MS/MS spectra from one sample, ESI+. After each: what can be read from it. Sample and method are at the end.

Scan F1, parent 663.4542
383.1416 / 557 = C22H24O4P+
439.2047 / 1693 = C26H32O4P+
495.2668 / 4634 = C30H40O4P+
551.3304 / 5786 = C34H48O4P+
607.3923 / 7026 = C38H56O4P+
663.4542 / 10000 = precursor
What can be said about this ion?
Level 2: Tris(2,4-di-tert-butylphenyl)phosphate | C42H63O4P | [M+H]+ | C(C)(C)(C)c1cc(C(C)(C)C)ccc1OP(=O)(Oc1ccc(C(C)(C)C)cc1C(C)(C)C)Oc1ccc(C(C)(C)C)cc1C(C)(C)C. (Organic acids and derivatives > Organic phosphoric acids and derivatives). RT 7.6 min.

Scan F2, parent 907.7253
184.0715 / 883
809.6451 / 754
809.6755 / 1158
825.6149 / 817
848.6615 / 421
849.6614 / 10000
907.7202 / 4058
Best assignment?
Unassigned. RT 7.8 min.

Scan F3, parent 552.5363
252.2687 / 2952 = C17H34N+
264.2683 / 10000 = C18H34N+
270.2794 / 839 = C17H36NO+
282.2794 / 4241 = C18H36NO+
504.5156 / 1705 = C34H66NO+
516.5151 / 4666 = C35H66NO+
532.8238 / 432
534.5253 / 9263 = C35H68NO2+
552.5357 / 2734 = precursor
What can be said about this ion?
ceramide; Cer 18:1;O2/17:0; C35H69NO3; [M+H]+. RT 7.2 min.

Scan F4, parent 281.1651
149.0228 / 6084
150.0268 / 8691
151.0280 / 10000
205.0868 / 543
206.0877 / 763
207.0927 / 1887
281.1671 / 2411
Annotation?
Not annotated. RT 8.0 min.

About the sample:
Organism: Homo sapiens
Method: positive mode QTOF
Time: baseline
Treatment: subcutaneous leptin
Material: serum
Clinical group: fatty liver disease (NAFLD)
Dataset: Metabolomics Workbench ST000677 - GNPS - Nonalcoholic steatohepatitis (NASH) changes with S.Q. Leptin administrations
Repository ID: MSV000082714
